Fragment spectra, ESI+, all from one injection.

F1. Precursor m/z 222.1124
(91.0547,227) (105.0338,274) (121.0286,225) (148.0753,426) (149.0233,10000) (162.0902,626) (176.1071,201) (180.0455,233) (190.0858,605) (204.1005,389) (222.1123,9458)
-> Composition C12H16NO3+; not identified further. Confidence 1.00. Elutes at 5.5 min.
Annotated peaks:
- m/z 148.0753 C9H10NO+ (C3H6O2 lost)
- m/z 149.0233 C8H5O3+ (C4H11N lost)
- m/z 190.0858 C11H12NO2+ (CH4O lost)
- m/z 222.1123 C12H16NO3+ (precursor)

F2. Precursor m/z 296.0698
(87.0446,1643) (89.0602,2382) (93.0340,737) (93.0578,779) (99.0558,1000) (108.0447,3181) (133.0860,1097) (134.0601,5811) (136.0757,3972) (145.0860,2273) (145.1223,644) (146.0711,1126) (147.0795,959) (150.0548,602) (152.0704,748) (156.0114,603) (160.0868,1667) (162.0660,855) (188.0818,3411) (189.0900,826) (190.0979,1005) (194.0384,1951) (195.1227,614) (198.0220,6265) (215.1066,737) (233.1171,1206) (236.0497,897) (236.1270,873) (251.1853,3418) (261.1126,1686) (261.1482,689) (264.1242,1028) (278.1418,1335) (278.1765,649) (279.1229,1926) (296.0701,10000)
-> Formula C12H13N3O4S, ion [M+H]+. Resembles Acetyl-sulfamethoxazole (O=C(C)Nc1ccc(S(=O)(=O)Nc2cc(C)on2)cc1) but not peak for peak; possibly an isomer. Elutes at 5.5 min.
Annotated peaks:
- m/z 93.0340 C6H5O+
- m/z 93.0578 C6H7N+•
- m/z 99.0558 C4H7N2O+
- m/z 108.0447 C6H6NO+
- m/z 134.0601 C8H8NO+
- m/z 136.0757 C8H10NO+
- m/z 146.0711 C8H8N3+
- m/z 147.0795 C8H9N3+•
- m/z 150.0548 C8H8NO2+
- m/z 152.0704 C8H10NO2+
- m/z 156.0114 C6H6NO2S+
- m/z 160.0868 C9H10N3+
- m/z 162.0660 C8H8N3O+
- m/z 188.0818 C10H10N3O+
- m/z 189.0900 C10H11N3O+•
- m/z 190.0979 C10H12N3O+
- m/z 194.0384 C8H8N3OS+
- m/z 198.0220 C8H8NO3S+ (C4H6N2O lost)
- m/z 236.0497 C10H10N3O2S+ (C2H4O2 lost)
- m/z 296.0701 C12H14N3O4S+ (precursor)

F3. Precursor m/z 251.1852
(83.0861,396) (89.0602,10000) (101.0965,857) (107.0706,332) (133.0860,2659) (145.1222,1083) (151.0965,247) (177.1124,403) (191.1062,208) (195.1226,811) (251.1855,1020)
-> Neutral formula C12H26O5 ([M+H]+); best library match Tetraethyleneglycol monobutyl ether, SMILES CCCCOCCOCCOCCOCCO. Elutes at 5.5 min.
Annotated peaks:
- m/z 83.0861 C6H11+
- m/z 89.0602 C4H9O2+
- m/z 101.0965 C6H13O+
- m/z 107.0706 C4H11O3+
- m/z 145.1222 C8H17O2+
- m/z 151.0965 C6H15O4+
- m/z 177.1124 C8H17O4+ (C4H10O lost)
- m/z 195.1226 C8H19O5+ (C4H8 lost)
- m/z 251.1855 C12H27O5+ (precursor)

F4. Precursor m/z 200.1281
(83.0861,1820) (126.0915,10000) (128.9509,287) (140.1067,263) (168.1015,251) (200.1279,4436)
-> C10H18NO3+; most likely C10H17NO3 as [M+H]+. No structure assigned. Confidence 0.95. Elutes at 5.5 min.
Annotated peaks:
- m/z 83.0861 C6H11+
- m/z 126.0915 C7H12NO+ (C3H6O2 lost)
- m/z 200.1279 C10H18NO3+ (precursor)

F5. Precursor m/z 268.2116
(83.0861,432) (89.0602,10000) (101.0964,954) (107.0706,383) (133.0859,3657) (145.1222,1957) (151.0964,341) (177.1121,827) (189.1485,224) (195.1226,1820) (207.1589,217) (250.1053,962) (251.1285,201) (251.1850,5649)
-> C12H26O5, seen as [M+NH4]+; assigned to Tetraethyleneglycol monobutyl ether, CCCCOCCOCCOCCOCCO. Class: Organooxygen compounds. Confidence 0.92. Elutes at 5.5 min.
Annotated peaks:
- m/z 83.0861 C6H11+
- m/z 89.0602 C4H9O2+
- m/z 101.0964 C6H13O+
- m/z 145.1222 C8H17O2+
- m/z 195.1226 C8H19O5+ (C4H11N lost)
- m/z 251.1850 C12H27O5+ (NH3 lost)
Candidates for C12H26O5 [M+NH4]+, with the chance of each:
- Tetraethyleneglycol monobutyl ether, CCCCOCCOCCOCCOCCO, p=0.92
- none of these, p=0.08

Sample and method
Source given for the study: environmental samples
Instrument: Q Exactive
Preparation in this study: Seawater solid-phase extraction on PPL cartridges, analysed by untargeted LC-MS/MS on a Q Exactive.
Material: coastal sea water DOM
Extract: PPL solid-phase extraction
Study: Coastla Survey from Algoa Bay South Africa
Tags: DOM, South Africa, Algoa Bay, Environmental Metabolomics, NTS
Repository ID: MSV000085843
